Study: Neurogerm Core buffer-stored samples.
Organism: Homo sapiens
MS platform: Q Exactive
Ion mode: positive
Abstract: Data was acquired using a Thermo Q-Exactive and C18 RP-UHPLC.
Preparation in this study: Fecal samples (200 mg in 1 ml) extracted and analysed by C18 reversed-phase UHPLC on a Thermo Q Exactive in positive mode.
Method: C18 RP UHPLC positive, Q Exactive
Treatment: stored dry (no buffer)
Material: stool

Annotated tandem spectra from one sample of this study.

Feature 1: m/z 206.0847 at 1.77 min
56.0499 234 C3H6N+
57.0342 42 C3H5O+
104.0528 999 C4H10NS+
112.0756 234 C6H10NO+
116.0528 58
133.0317 305 C5H9O2S+
141.9785 64
147.0807 58
150.0582 558 C5H12NO2S+
158.0816 371 C7H12NO3+
160.0788 69 C7H14NOS+
181.9505 52
ID: Level 2: C8H15NO3S | [M+H]+ | CCC(=O)NC(CCSC)C(=O)O Regioisomers cannot be ruled out by MS2.

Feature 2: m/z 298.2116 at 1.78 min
70.0652 77 C4H8N+
72.0811 43 C4H10N+
81.0449 145 C4H5N2+
84.0807 86 C5H10N+
86.0969 50 C5H12N+
107.0602 151 C6H7N2+
124.0866 282 C6H10N3+
125.0709 306 C6H9N2O+
136.0751 54 C8H10NO+
142.0974 264 C6H12N3O+
228.9140 42
280.2014 999 C15H26N3O2+
281.2030 140
298.2117 953 C15H28N3O3+ (precursor)
ID: C15H28N3O3+; most likely C15H27N3O3 as [M+H]+. No structure assigned. Confidence 0.71.

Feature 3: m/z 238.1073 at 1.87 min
84.0807 50
84.9597 46
89.0596 65 C4H9O2+
121.0647 825 C8H9O+
136.0758 999 C8H10NO+
160.0779 41
165.0543 279 C9H9O3+
175.0781 140
182.0812 325 C9H12NO3+
192.1015 142 C11H14NO2+
220.0964 168 C12H14NO3+
238.1070 47 C12H16NO4+ (precursor)
ID: C12H15NO4, [M+H]+: N(C(=O)CC)C(Cc1ccc(O)cc1)C(=O)O or an isomer (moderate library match).

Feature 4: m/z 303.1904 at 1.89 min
70.0654 72 C4H8N+
84.0807 70 C5H10N+
86.0963 140 C5H12N+
98.0964 263 C6H12N+
144.1020 999 C7H14NO2+
157.1336 96 C8H17N2O+
257.1862 87 C13H25N2O3+
ID: C14H27N2O5+; most likely C14H26N2O5 as [M+H]+. No structure assigned. Class: Carboxylic acids and derivatives. Confidence 0.92.

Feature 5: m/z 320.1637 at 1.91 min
75.0555 146
84.0811 74 C5H10N+
86.0965 424 C5H12N+
104.0529 121 C4H10NS+
133.0320 70 C5H9O2S+
143.1180 999 C7H15N2O+
150.0584 371 C5H12NO2S+
171.1133 145
277.1291 72
ID: Level 3: related to the [M+H]+ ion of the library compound, CSCCC(NC(=O)C(N)C(C)C)C(=O)O, with +C3H5NO (+71.0371 Da). So [M+H]+ of C13H25N3O4S. The link is tentative.

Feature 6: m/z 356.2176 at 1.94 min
70.0656 44 C4H8N+
72.0811 34 C4H10N+
84.0809 122 C5H10N+
86.0966 112 C5H12N+
90.9766 118
95.0602 33 C5H7N2+
99.0503 28
110.0713 402 C5H8N3+
111.0440 27 C6H7O2+
116.0705 177 C5H10NO2+
140.0677 34
156.0770 298 C6H10N3O2+
158.2060 27
160.9083 27
163.1960 27
200.1529 27
310.2118 183 C16H28N3O3+
356.2176 999 C17H30N3O5+ (precursor)
ID: Level 4: C17H29N3O5 | [M+H]+.

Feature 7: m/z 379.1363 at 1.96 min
70.0654 228 C4H8N+
72.0810 47 C4H10N+
84.0808 71 C5H10N+
86.0965 59 C5H12N+
129.1024 46 C6H13N2O+
204.0878 90 C9H10N5O+
216.0882 999 C10H10N5O+
217.0919 67
230.1038 52 C11H12N5O+
240.0882 100 C12H10N5O+
246.0987 166 C11H12N5O2+
258.0986 86 C12H12N5O2+
286.0929 582 C13H12N5O3+
287.0956 40
315.1191 56 C14H15N6O3+
333.1314 41 C14H17N6O4+
361.1256 51 C15H17N6O5+
379.1361 378 C15H19N6O6+ (precursor)
ID: C15H19N6O6+; most likely C15H18N6O6 as [M+H]+. No structure assigned. Confidence 0.91.
Possible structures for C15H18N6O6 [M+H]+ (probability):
COC(=O)NC(C(=O)O)C(O)Cc1c(C)nc2n(C)c3nc[nH]c3c(=O)n12 (in silico), p=0.22
none of these, p=0.78

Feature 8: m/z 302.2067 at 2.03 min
72.0810 545 C4H10N+
86.0965 128 C5H12N+
132.1019 69 C6H14NO2+
143.1179 999 C7H15N2O+
144.1021 95
171.1128 328
285.1234 55
ID: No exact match. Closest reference: H-Leu-Ile-OH, CCC(C)C(NC(=O)C(N)CC(C)C)C(=O)O ([M+H]+ 245.1860), shifted by +57.0215 (+C2H3NO). Formula C14H27N3O4, [M+H]+. The formula is firmer than the structure.

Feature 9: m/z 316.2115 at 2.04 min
62.0605 53 C2H8NO+
81.0700 59 C6H9+
84.0809 57 C5H10N+
102.0913 999 C5H12NO+
115.0390 41 C5H7O3+
116.0706 55 C5H10NO2+
123.1168 219 C9H15+
129.1021 63
316.2117 470 C16H30NO5+ (precursor)
ID: C16H30NO5+; most likely C16H29NO5 as [M+H]+. No structure assigned. Class: Fatty Acyls. Confidence 0.97.
Possible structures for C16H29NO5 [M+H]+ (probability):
COC(=O)CCC(=O)OCCN1C(C)(C)CC(O)CC1(C)C, p=0.10
CC1(C)CC(OC(=O)CCCC(=O)O)CC(C)(C)N1CCO (in silico), p=0.04
COC(=O)CCC(=O)OC1CC(C)(C)N(CCO)C(C)(C)C1 (in silico), p=0.04
none of these, p=0.82

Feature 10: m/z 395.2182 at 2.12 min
55.0546 56 C4H7+
70.0654 208 C4H8N+
72.0810 85 C4H10N+
83.0492 168 C5H7O+
84.0810 306 C5H10N+
86.0964 663 C5H12N+
87.0998 57
110.0717 75
111.0441 999 C6H7O2+
116.0704 78 C5H10NO2+
120.0806 422 C8H10N+
122.0964 177 C8H12N+
187.1448 44 C9H19N2O2+
216.1230 381 C10H18NO4+
219.1500 141 C13H19N2O+
232.1348 52
233.1647 164 C14H21N2O+
252.1595 226 C14H22NO3+
267.1694 43 C14H23N2O3+
377.2095 248
395.2193 997 C20H31N2O6+ (precursor)
ID: C20H31N2O6+; most likely C20H30N2O6 as [M+H]+. No structure assigned. Confidence 0.95.

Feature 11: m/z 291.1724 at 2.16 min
70.0654 220 C4H8N+
72.0812 74 C4H10N+
84.0808 533 C5H10N+
86.0963 227 C5H12N+
98.0965 81 C6H12N+
116.0706 65 C5H10NO2+
129.1025 79 C6H13N2O+
132.0841 999 C6H14NS+
136.0750 41 C8H10NO+
264.7632 43
267.8822 55
291.1708 225 C13H27N2O3S+ (precursor)
ID: C13H27N2O3S+; most likely C13H26N2O3S as [M+H]+. No structure assigned. Class: Carboxylic acids and derivatives. Confidence 0.94.

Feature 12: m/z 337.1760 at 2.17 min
70.0653 132 C4H8N+
72.0811 72 C4H10N+
84.0810 122 C5H10N+
86.0965 191 C5H12N+
120.0809 60 C8H10N+
129.1023 83 C6H13N2O+
146.0964 385 C10H12N+
192.1018 999 C11H14NO2+
193.1048 87
291.1699 163 C16H23N2O3+
337.1767 111 C17H25N2O5+ (precursor)
ID: Best ion formula, uncertain: C17H25N2O5+. Confidence 0.55.

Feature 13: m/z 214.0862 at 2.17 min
70.0654 108
84.0807 98
86.0966 141
88.0757 273
141.0006 42
149.9404 95
154.0650 436 C11H8N+
159.1492 42
168.0808 999 C12H10N+
169.0872 44
170.0963 99 C12H12N+
172.0761 46 C11H10NO+
177.1637 41
196.0762 93 C13H10NO+
214.0867 303 C13H12NO2+ (precursor)
ID: Composition C13H12NO2+; not identified further. Confidence 1.00.

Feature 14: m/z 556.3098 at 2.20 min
70.0654 434 C4H8N+
72.0810 147 C4H10N+
86.0964 190 C5H12N+
133.0607 99 C4H9N2O3+
155.1182 62 C8H15N2O+
183.1126 59 C9H15N2O2+
200.1392 491 C9H18N3O2+
213.0867 108 C9H13N2O4+
228.1342 353 C10H18N3O3+
230.1135 999 C9H16N3O4+
231.1161 63
327.2017 125
329.1806 53
ID: C24H42N7O8+; most likely C24H41N7O8 as [M+H]+. No structure assigned. Confidence 0.96.
Possible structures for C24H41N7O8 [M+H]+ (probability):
CCC(C)C(NC(=O)C(N)CC(N)=O)C(=O)NC(C(=O)N1CCCC1C(=O)NC(CC(N)=O)C(=O)O)C(C)C (in silico), p=0.12
CC(C)CC(NC(=O)C(N)CC(N)=O)C(=O)NC(C(=O)N1CCCC1C(=O)NC(CC(N)=O)C(=O)O)C(C)C (in silico), p=0.03
none of these, p=0.85

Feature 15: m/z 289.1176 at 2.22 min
70.0653 104 C4H8N+
72.0812 133 C4H10N+
84.0808 117 C5H10N+
86.0964 115 C5H12N+
90.9766 243
120.0810 71 C8H10N+
130.0651 122 C9H8N+
130.1223 90
168.0801 45 C12H10N+
170.0964 484 C12H12N+
180.0813 144 C13H10N+
188.0702 119 C11H10NO2+
198.0907 68 C13H12NO+
210.0913 170 C14H12NO+
216.1022 999 C13H14NO2+
217.1053 86
226.0862 117 C14H12NO2+
272.0919 373 C15H14NO4+
289.1180 252 C15H17N2O4+ (precursor)
ID: Composition C15H17N2O4+; not identified further. Class: Harmala alkaloids. Confidence 1.00.

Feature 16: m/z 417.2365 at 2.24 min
70.0655 457 C4H8N+
72.0810 999 C4H10N+
84.0809 209 C5H10N+
86.0965 862 C5H12N+
102.0549 108 C4H8NO2+
110.0713 226 C5H8N3+
116.0706 161 C5H10NO2+
132.1020 147 C6H14NO2+
141.0662 49 C6H9N2O2+
143.1182 62 C7H15N2O+
157.1330 53 C8H17N2O+
159.0761 134 C6H11N2O3+
173.1281 114 C8H17N2O2+
187.0714 254 C7H11N2O4+
189.1230 69 C8H17N2O3+
201.1238 239 C9H17N2O3+
215.1398 135 C10H19N2O3+
223.1556 103 C11H19N4O+
229.1182 192 C10H17N2O4+
231.1711 197 C11H23N2O3+
251.1504 47 C12H19N4O2+
286.1396 60 C12H20N3O5+
ID: C18H33N4O7+; most likely C18H32N4O7 as [M+H]+. No structure assigned. Confidence 0.98.

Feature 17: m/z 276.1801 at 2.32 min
55.0547 58 C4H7+
70.0654 247 C4H8N+
71.0494 184 C4H7O+
88.0758 89 C4H10NO+
97.1012 135 C7H13+
116.0707 56 C5H10NO2+
117.0547 57 C5H9O3+
125.0962 68 C8H13O+
134.0812 999 C5H12NO3+
212.1645 129 C12H22NO2+
258.1698 280 C13H24NO4+
276.1804 358 C13H26NO5+ (precursor)
ID: C13H26NO5+; most likely C13H25NO5 as [M+H]+. No structure assigned. Confidence 0.99.

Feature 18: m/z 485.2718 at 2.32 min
70.0654 999 C4H8N+
72.0811 43 C4H10N+
84.0809 74 C5H10N+
86.0966 94 C5H12N+
101.0710 127 C4H9N2O+
115.0866 294 C5H11N2O+
116.0701 68 C5H10NO2+
127.0869 63 C6H11N2O+
155.0812 41 C7H11N2O2+
198.1241 105 C9H16N3O2+
226.1189 551 C10H16N3O3+
242.1498 106 C11H20N3O3+
243.1471 73
340.1868 83 C16H26N3O5+
354.1786 76
357.2143 350 C16H29N4O5+
ID: C21H37N6O7+; most likely C21H36N6O7 as [M+H]+. No structure assigned. Confidence 0.95.

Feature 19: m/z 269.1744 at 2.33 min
81.0700 189 C6H9+
93.0699 184 C7H9+
95.0855 190 C7H11+
107.0855 194 C8H11+
109.1013 141 C8H13+
119.0856 102 C9H11+
133.1012 215 C10H13+
135.0804 274 C9H11O+
147.1168 138 C11H15+
151.1118 223 C10H15O+
163.1481 113 C12H19+
173.1326 205 C13H17+
175.1118 155 C12H15O+
179.1066 276 C11H15O2+
187.1481 168 C14H19+
191.1430 286 C13H19O+
193.1223 230 C12H17O2+
205.1587 152 C14H21O+
215.1432 222 C15H19O+
233.1536 521 C15H21O2+
251.1641 315 C15H23O3+
269.1744 999 C15H25O4+ (precursor)
ID: C15H25O4+; most likely C15H24O4 as [M+H]+. No structure assigned. Confidence 0.89.
Possible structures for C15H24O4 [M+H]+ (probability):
Deoxydihydro-artemisinin, CC1CCC2C(C)C(O)OC3OC4(C)CCC1C32O4, p=0.10
CC1CCC2C(C)COC3OC4(C)CCC1C32OO4, p=0.03
none of these, p=0.87

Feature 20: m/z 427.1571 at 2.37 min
70.0654 261 C4H8N+
72.0811 166 C4H10N+
84.0445 48 C4H6NO+
84.0810 482 C5H10N+
86.0964 214 C5H12N+
89.0598 181 C4H9O2+
99.0442 48 C5H7O2+
116.0706 228 C5H10NO2+
120.0806 49 C8H10N+
129.1023 185 C6H13N2O+
133.0859 138 C6H13O3+
134.0813 469 C5H12NO3+
136.0618 651 C5H6N5+
150.0775 999 C6H8N5+
162.0413 360 C6H4N5O+
224.1033 62 C10H14N3O3+
295.1138 693
296.1164 45
ID: C16H23N6O8+; most likely C16H22N6O8 as [M+H]+. No structure assigned. Confidence 0.95.
Possible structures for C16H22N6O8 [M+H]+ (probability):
COC(=O)C(NC(=O)Nc1ncnc2c1ncn2C1OC(CO)C(O)C1O)C(C)O (in silico), p=0.15
CCC(O)C(NC(=O)Nc1ncnc2c1ncn2C1OC(CO)C(O)C1O)C(=O)O, p=0.06
CC(O)C(C(=O)O)N(C)C(=O)Nc1ncnc2c1ncn2C1OC(CO)C(O)C1O (in silico), p=0.03
none of these, p=0.76

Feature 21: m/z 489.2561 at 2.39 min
70.0654 85 C4H8N+
72.0811 262 C4H10N+
84.0445 111 C4H6NO+
84.0810 105 C5H10N+
86.0965 999 C5H12N+
102.0551 124 C4H8NO2+
129.1023 62 C6H13N2O+
132.1015 59 C6H14NO2+
195.0764 75 C9H11N2O3+
213.0867 89 C9H13N2O4+
215.1386 94 C10H19N2O3+
231.0970 130 C9H15N2O5+
231.1711 184 C11H23N2O3+
241.0820 82 C10H13N2O5+
243.1338 60 C11H19N2O4+
259.0921 200 C10H15N2O6+
ID: C21H37N4O9+; most likely C21H36N4O9 as [M+H]+. No structure assigned. Class: Polypeptides. Confidence 0.99.

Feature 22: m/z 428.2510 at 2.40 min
69.0339 221 C4H5O+
70.0655 233
72.0811 190
83.0492 155 C5H7O+
84.0810 374
86.0966 236
87.0442 528 C4H7O2+
89.0597 999 C4H9O2+
99.0441 437 C5H7O2+
111.0441 343 C6H7O2+
116.0706 133
125.0598 83 C7H9O2+
129.0552 93 C6H9O3+
129.1023 132
131.0706 145 C6H11O3+
133.0858 464 C6H13O3+
155.0704 298 C8H11O3+
177.1120 87 C8H17O4+
217.1072 50 C10H17O5+
261.1340 132
305.1586 78
411.2249 572
ID: Composition C18H38NO10+; not identified further. Confidence 0.94.

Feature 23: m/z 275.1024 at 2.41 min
60.0449 408 C2H6NO+
70.0654 523 C4H8N+
71.0494 61 C4H7O+
72.0812 455 C4H10N+
74.0239 96 C2H4NO2+
82.0652 79 C5H8N+
84.0808 300 C5H10N+
86.0967 331
110.0712 66
116.0708 397 C5H10NO2+
118.0863 351
129.1021 64
130.0651 173 C9H8N+
130.0864 216
158.0814 218
159.0918 967 C10H11N2+
168.0814 71 C12H10N+
184.0760 468 C12H10NO+
202.0863 999 C12H12NO2+
210.9514 77
257.1294 65
275.1041 236 C14H15N2O4+ (precursor)
ID: Best formula C14H14N2O4 as [M+H]+; not identified further.

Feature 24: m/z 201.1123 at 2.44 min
67.0547 48 C5H7+
91.0541 120 C7H7+
93.0700 114 C7H9+
95.0855 211 C7H11+
101.0233 168 C4H5O3+
109.1012 190 C8H13+
114.0552 68
119.0855 999 C9H11+
128.9507 89
131.9744 96
135.9454 51
137.0961 989 C9H13O+
146.9613 93
147.0804 130 C10H11O+
149.9847 54
155.1066 84 C9H15O2+
155.9748 106
159.9698 42
165.0912 140 C10H13O2+
177.9566 95
183.1014 47 C10H15O3+
201.1118 488 C10H17O4+ (precursor)
ID: C10H17O4+; most likely C10H16O4 as [M+H]+. No structure assigned. Confidence 0.80.
Possible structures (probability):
2-(cyclohexylmethyl)propanedioic acid, O=C(O)C(CC1CCCCC1)C(=O)O as [M+H]+, p=0.07
Hydroxysebacic acid, O=C(O)CCCCCCC(O)CC(=O)O as [M+H-H2O]+, p=0.06
none of these, p=0.87

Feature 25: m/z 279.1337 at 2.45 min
70.0654 190 C4H8N+
72.0810 191 C4H10N+
82.0654 241 C5H8N+
84.0809 397 C5H10N+
86.0965 402 C5H12N+
94.0651 145 C6H8N+
120.0808 999 C8H10N+
122.0600 387 C7H8NO+
128.0706 165 C6H10NO2+
130.0862 98 C6H12NO2+
134.0965 126 C9H12N+
146.0963 234 C10H12N+
148.0760 120 C9H10NO+
148.1123 514 C10H14N+
149.0235 606 C8H5O3+
175.1229 707 C11H15N2+
191.1186 188 C11H15N2O+
192.1014 226 C11H14NO2+
209.1288 104 C11H17N2O2+
219.1121 129 C12H15N2O2+
233.1287 58 C13H17N2O2+
237.1236 188 C12H17N2O3+
ID: Best ion formula, uncertain: C14H19N2O4+. Confidence 0.52.
